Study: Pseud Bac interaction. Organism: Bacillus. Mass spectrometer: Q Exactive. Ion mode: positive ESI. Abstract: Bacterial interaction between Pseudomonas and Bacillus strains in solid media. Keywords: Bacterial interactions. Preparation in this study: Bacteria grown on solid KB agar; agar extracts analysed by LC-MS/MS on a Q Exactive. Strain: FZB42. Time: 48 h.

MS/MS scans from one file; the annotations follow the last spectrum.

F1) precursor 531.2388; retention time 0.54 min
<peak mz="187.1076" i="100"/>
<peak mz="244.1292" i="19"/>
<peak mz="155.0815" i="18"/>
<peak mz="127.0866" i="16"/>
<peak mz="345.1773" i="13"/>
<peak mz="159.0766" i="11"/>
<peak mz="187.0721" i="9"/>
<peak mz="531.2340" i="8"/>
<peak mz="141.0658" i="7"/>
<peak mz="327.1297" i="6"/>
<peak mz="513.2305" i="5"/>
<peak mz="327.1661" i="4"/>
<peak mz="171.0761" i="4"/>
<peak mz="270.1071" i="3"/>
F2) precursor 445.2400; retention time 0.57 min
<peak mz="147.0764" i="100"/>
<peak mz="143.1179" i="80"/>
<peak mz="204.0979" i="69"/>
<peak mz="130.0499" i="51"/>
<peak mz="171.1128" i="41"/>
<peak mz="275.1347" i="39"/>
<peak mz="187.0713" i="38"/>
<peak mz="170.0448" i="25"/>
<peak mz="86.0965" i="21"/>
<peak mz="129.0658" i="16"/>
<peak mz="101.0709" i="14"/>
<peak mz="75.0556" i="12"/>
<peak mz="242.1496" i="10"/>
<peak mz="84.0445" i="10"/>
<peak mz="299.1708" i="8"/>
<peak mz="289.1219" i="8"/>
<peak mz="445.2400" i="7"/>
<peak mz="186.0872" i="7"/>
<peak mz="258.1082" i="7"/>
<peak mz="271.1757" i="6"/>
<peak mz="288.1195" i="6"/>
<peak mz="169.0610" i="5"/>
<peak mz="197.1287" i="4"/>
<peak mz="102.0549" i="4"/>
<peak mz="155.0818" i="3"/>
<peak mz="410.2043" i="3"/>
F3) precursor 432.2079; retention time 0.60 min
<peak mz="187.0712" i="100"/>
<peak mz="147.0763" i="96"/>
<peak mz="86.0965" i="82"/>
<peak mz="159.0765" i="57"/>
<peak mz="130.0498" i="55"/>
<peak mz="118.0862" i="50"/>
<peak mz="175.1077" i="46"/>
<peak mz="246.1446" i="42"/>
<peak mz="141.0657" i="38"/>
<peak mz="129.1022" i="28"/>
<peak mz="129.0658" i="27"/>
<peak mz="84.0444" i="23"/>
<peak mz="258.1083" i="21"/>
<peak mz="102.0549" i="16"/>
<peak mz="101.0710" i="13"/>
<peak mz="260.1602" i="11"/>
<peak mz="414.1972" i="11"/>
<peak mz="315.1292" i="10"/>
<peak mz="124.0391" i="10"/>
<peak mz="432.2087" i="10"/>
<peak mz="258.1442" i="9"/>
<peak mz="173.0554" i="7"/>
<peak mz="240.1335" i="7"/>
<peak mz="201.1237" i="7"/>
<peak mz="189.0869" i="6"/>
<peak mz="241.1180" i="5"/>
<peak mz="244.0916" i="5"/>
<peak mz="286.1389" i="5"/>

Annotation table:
F1 (531.2388): C21H35N6O10+; most likely C21H34N6O10 as [M+H]+. No structure assigned. Class: Polypeptides.
Peak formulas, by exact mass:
  141.0658: C6H9N2O2+
  159.0766: C6H11N2O3+
  187.1076: C8H15N2O3+
  244.1292: C10H18N3O4+
  345.1773: C14H25N4O6+
  513.2305: C21H33N6O9+ loss of H2O
F2 (445.2400): C18H33N6O7+; most likely C18H32N6O7 as [M+H]+. No structure assigned.
Peak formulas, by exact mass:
  75.0556: C2H7N2O+
  84.0445: C4H6NO+
  86.0965: C5H12N+
  101.0709: C4H9N2O+
  129.0658: C5H9N2O2+
  130.0499: C5H8NO3+
  143.1179: C7H15N2O+
  147.0764: C5H11N2O3+
  169.0610: C7H9N2O3+
  170.0448: C7H8NO4+
  171.1128: C8H15N2O2+
  186.0872: C7H12N3O3+
  187.0713: C7H11N2O4+
  204.0979: C7H14N3O4+
  242.1496: C11H20N3O3+
  258.1082: C10H16N3O5+
  271.1757: C12H23N4O3+
  275.1347: C10H19N4O5+
  288.1195: C11H18N3O6+
  299.1708: C13H23N4O4+
  445.2400: precursor
Possible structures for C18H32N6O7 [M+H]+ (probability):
  CCC(C)C(NC(=O)CN)C(=O)NC(C)C(=O)NCC(=O)NC(CCC(N)=O)C(=O)O: 0.09
  CC(C)CC(NC(=O)CN)C(=O)NC(C)C(=O)NCC(=O)NC(CCC(N)=O)C(=O)O (in silico): 0.03
  other: 0.88
F3 (432.2079): C17H30N5O8+; most likely C17H29N5O8 as [M+H]+. No structure assigned.
Peak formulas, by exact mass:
  84.0444: C4H6NO+
  86.0965: C5H12N+
  101.0710: C4H9N2O+
  102.0549: C4H8NO2+
  118.0862: C5H12NO2+
  124.0391: C6H6NO2+
  129.0658: C5H9N2O2+
  129.1022: C6H13N2O+
  130.0498: C5H8NO3+
  141.0657: C6H9N2O2+
  147.0763: C5H11N2O3+
  159.0765: C6H11N2O3+
  173.0554: C6H9N2O4+
  175.1077: C7H15N2O3+
  187.0712: C7H11N2O4+
  189.0869: C7H13N2O4+
  201.1237: C9H17N2O3+
  240.1335: C11H18N3O3+
  241.1180: C11H17N2O4+
  246.1446: C10H20N3O4+
  258.1083: C10H16N3O5+
  258.1442: C11H20N3O4+
  260.1602: C11H22N3O4+
  286.1389: C12H20N3O5+
  315.1292: C12H19N4O6+
  414.1972: C17H28N5O7+ loss of H2O
  432.2087: precursor
